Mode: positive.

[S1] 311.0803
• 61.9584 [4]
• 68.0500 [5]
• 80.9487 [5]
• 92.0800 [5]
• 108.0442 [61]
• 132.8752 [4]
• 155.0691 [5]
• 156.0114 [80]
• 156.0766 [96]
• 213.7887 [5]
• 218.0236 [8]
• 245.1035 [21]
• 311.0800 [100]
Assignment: Level 2: Sulfadimethoxine | C12H14N4O4S | [M+H]+ | COc1cc(NS(=O)(=O)c2ccc(N)cc2)nc(OC)n1 Isomers are not excluded. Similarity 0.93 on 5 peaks. tR 3.8 min.
Peak formulas, by exact mass: m/z 311.0800 C12H15N4O4S+ (precursor); m/z 245.1035 C12H13N4O2+ loss of H2O2S; m/z 218.0236 C6H8N3O4S+ from *S(=O)(=O)Nc1cc(OC)nc(OC)n1; m/z 156.0766 C6H10N3O2+ from *Nc1cc(OC)nc(OC)n1; m/z 156.0114 C6H6NO2S+ from *S(=O)(=O)c1ccc(N)cc1; m/z 108.0442 C6H6NO+

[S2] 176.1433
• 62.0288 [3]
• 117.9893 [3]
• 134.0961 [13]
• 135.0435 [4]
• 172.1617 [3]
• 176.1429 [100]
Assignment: Ion formula C12H18N+; adduct and structure open. tR 6.5 min.
Peak formulas, by exact mass: m/z 176.1429 C12H18N+ (precursor); m/z 134.0961 C9H12N+ loss of C3H6

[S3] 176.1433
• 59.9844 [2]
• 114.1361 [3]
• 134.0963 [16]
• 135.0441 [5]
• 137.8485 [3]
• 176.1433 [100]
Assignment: Ion formula C12H18N+; adduct and structure open. tR 6.9 min.
Peak formulas, by exact mass: m/z 176.1433 C12H18N+ (precursor); m/z 134.0963 C9H12N+ loss of C3H6

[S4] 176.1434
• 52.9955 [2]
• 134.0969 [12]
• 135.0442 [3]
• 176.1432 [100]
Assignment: Ion formula C12H18N+; adduct and structure open. tR 7.2 min.
Peak formulas, by exact mass: m/z 176.1432 C12H18N+ (precursor); m/z 134.0969 C9H12N+ loss of C3H6

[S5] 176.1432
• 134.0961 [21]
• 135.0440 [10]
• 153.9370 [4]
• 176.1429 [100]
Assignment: Ion formula C12H18N+; adduct and structure open. tR 7.4 min.
Peak formulas, by exact mass: m/z 176.1429 C12H18N+ (precursor); m/z 134.0961 C9H12N+ loss of C3H6

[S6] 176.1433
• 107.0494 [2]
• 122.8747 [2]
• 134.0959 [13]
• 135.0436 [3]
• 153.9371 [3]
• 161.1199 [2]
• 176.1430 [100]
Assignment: Ion formula C12H18N+; adduct and structure open. tR 7.9 min.
Peak formulas, by exact mass: m/z 176.1430 C12H18N+ (precursor); m/z 161.1199 C11H15N+•; m/z 134.0959 C9H12N+ loss of C3H6

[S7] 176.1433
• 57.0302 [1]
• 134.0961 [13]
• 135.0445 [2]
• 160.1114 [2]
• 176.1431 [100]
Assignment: Ion formula C12H18N+; adduct and structure open. tR 8.0 min.
Peak formulas, by exact mass: m/z 176.1431 C12H18N+ (precursor); m/z 160.1114 C11H14N+ loss of CH4; m/z 134.0961 C9H12N+ loss of C3H6

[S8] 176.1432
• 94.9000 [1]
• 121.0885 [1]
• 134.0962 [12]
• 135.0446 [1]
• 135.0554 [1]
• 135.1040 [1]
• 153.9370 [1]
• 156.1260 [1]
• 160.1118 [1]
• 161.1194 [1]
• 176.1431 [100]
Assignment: Ion formula C12H18N+; adduct and structure open. tR 8.9 min.
Peak formulas, by exact mass: m/z 176.1431 C12H18N+ (precursor); m/z 160.1118 C11H14N+ loss of CH4; m/z 134.0962 C9H12N+ loss of C3H6

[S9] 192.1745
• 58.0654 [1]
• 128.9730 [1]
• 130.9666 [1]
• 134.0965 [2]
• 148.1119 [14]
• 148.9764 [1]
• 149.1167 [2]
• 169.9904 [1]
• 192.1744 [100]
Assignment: Ion formula C13H22N+; adduct and structure open. tR 8.9 min.
Peak formulas, by exact mass: m/z 192.1744 C13H22N+ (precursor); m/z 148.1119 C10H14N+ loss of C3H8; m/z 134.0965 C9H12N+ loss of C4H10; m/z 58.0654 C3H8N+ loss of C10H14

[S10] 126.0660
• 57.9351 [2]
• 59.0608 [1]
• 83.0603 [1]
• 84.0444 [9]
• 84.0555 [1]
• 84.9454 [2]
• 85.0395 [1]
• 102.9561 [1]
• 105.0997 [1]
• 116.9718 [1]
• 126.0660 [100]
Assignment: C5H8N3O+; most likely C5H7N3O as [M+H]+. No structure assigned. tR 9.5 min.
Peak formulas, by exact mass: m/z 126.0660 C5H8N3O+ (precursor); m/z 85.0395 C3H5N2O+ loss of C2H3N; m/z 84.0555 C3H6N3+ loss of C2H2O; m/z 84.0444 C4H6NO+ loss of CH2N2; m/z 83.0603 C4H7N2+ loss of HNCO; m/z 59.0608 C2H7N2+ loss of C3HNO
Ranked candidates for C5H7N3O [M+H]+: 2-amino-4-hydroxy-6-methylpyrimidine, Cc1cc(O)nc(N)n1 0.48; not listed 0.52

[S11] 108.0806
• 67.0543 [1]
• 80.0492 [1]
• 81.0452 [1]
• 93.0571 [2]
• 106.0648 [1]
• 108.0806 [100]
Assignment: Ion formula C7H10N+; adduct and structure open. tR 9.6 min.
Peak formulas, by exact mass: m/z 108.0806 C7H10N+ (precursor); m/z 93.0571 C6H7N+•; m/z 80.0492 C5H6N+ loss of C2H4; m/z 67.0543 C5H7+ loss of C2H3N

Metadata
Mass spectrometer: Q Exactive
Method: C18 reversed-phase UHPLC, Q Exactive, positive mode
Run type: blank
Project: SEED - Rat Cecum
